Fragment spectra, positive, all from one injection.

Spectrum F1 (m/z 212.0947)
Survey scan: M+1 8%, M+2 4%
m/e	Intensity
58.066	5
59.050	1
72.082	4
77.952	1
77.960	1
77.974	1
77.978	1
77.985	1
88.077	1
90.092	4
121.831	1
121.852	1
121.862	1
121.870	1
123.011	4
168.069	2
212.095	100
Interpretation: Ion formula C7H18NO4S+; adduct and structure open. tR 20.7 min.
Chance of each structure for C7H17NO4S [M+H]+: C[N+](C)(CCO)CCCS(=O)(=O)[O-] (30%); other (70%)
Assigned peaks: 58.066: C3H8N+; 59.050: C3H7O+; 72.082: C4H10N+; 88.077: C4H10NO+; 90.092: C4H12NO+; 123.011: C3H7O3S+ loss of C4H11NO; 168.069: C5H14NO3S+ loss of C2H4O; 212.095: C7H18NO4S+ precursor

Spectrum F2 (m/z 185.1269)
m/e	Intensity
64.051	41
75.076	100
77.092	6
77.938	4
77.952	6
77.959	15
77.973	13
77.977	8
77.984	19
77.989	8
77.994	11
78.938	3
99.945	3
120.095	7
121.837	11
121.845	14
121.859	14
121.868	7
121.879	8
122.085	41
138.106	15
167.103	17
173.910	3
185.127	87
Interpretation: Unknown. tR 21.2 min.

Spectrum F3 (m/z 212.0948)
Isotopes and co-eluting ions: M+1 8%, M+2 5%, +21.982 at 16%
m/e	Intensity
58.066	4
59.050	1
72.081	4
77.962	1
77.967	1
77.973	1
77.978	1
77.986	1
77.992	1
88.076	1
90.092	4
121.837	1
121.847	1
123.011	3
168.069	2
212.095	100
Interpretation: Ion formula C7H18NO4S+; adduct and structure open. tR 22.0 min.
Chance of each structure for C7H17NO4S [M+H]+: C[N+](C)(CCO)CCCS(=O)(=O)[O-] (30%); other (70%)
Assigned peaks: 58.066: C3H8N+; 59.050: C3H7O+; 72.081: C4H10N+; 88.076: C4H10NO+; 90.092: C4H12NO+; 123.011: C3H7O3S+ loss of C4H11NO; 168.069: C5H14NO3S+ loss of C2H4O; 212.095: C7H18NO4S+ precursor

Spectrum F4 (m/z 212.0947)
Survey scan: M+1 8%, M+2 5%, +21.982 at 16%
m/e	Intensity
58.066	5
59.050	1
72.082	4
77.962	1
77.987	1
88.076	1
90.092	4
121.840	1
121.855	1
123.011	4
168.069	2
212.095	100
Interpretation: Ion formula C7H18NO4S+; adduct and structure open. tR 23.3 min.
Chance of each structure for C7H17NO4S [M+H]+: C[N+](C)(CCO)CCCS(=O)(=O)[O-] (30%); other (70%)
Assigned peaks: 58.066: C3H8N+; 59.050: C3H7O+; 72.082: C4H10N+; 88.076: C4H10NO+; 90.092: C4H12NO+; 123.011: C3H7O3S+ loss of C4H11NO; 168.069: C5H14NO3S+ loss of C2H4O; 212.095: C7H18NO4S+ precursor

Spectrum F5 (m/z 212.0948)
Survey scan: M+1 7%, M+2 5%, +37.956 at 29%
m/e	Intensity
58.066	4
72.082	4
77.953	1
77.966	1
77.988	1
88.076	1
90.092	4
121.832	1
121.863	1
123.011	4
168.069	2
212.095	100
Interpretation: Ion formula C7H18NO4S+; adduct and structure open. Likely class: Organic sulfonic acids and derivatives. tR 25.9 min.
Chance of each structure for C7H17NO4S [M+H]+: C[N+](C)(CCO)CCCS(=O)(=O)[O-] (30%); other (70%)
Assigned peaks: 58.066: C3H8N+; 72.082: C4H10N+; 88.076: C4H10NO+; 90.092: C4H12NO+; 123.011: C3H7O3S+ loss of C4H11NO; 168.069: C5H14NO3S+ loss of C2H4O; 212.095: C7H18NO4S+ precursor

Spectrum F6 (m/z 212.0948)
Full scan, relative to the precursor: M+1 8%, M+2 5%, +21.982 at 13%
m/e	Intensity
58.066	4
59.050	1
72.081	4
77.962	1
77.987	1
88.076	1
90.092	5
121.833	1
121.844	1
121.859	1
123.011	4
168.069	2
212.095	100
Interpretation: Ion formula C7H18NO4S+; adduct and structure open. tR 27.2 min.
Chance of each structure for C7H17NO4S [M+H]+: C[N+](C)(CCO)CCCS(=O)(=O)[O-] (30%); other (70%)
Assigned peaks: 58.066: C3H8N+; 59.050: C3H7O+; 72.081: C4H10N+; 88.076: C4H10NO+; 90.092: C4H12NO+; 123.011: C3H7O3S+ loss of C4H11NO; 212.095: C7H18NO4S+ precursor

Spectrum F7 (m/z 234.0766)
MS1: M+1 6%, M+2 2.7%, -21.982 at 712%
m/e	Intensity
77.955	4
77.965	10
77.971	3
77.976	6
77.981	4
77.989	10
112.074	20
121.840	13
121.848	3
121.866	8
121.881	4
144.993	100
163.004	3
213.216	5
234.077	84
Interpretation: No annotation. tR 27.7 min.

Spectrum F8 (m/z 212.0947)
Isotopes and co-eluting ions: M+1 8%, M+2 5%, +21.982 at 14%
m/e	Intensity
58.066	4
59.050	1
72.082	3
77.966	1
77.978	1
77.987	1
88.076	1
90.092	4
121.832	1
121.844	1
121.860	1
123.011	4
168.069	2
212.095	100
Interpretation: Ion formula C7H18NO4S+; adduct and structure open. tR 28.5 min.
Chance of each structure for C7H17NO4S [M+H]+: C[N+](C)(CCO)CCCS(=O)(=O)[O-] (30%); other (70%)
Assigned peaks: 58.066: C3H8N+; 59.050: C3H7O+; 72.082: C4H10N+; 88.076: C4H10NO+; 90.092: C4H12NO+; 123.011: C3H7O3S+ loss of C4H11NO; 168.069: C5H14NO3S+ loss of C2H4O; 212.095: C7H18NO4S+ precursor

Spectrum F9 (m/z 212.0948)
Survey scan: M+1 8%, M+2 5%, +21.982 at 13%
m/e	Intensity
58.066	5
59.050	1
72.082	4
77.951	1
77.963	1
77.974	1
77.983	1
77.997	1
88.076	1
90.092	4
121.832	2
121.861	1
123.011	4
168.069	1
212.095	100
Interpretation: Ion formula C7H18NO4S+; adduct and structure open. tR 29.7 min.
Chance of each structure for C7H17NO4S [M+H]+: C[N+](C)(CCO)CCCS(=O)(=O)[O-] (30%); other (70%)
Assigned peaks: 58.066: C3H8N+; 59.050: C3H7O+; 72.082: C4H10N+; 88.076: C4H10NO+; 90.092: C4H12NO+; 123.011: C3H7O3S+ loss of C4H11NO; 168.069: C5H14NO3S+ loss of C2H4O; 212.095: C7H18NO4S+ precursor

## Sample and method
Source: Mus musculus
Instrument: Thermo Q Exactive HF hybrid Orbitrap
Material: cultured cells
Treatment: DRP-104 (sirpiglenastat, DON pro-drug)
Run details: chromatography: HILIC; SeQuant ZIC- pHILIC (150 x 2.1mm, 5um)
Project: Targeting Pancreatic Cancer Metabolic Dependencies through Glutamine Antagonism.
Repository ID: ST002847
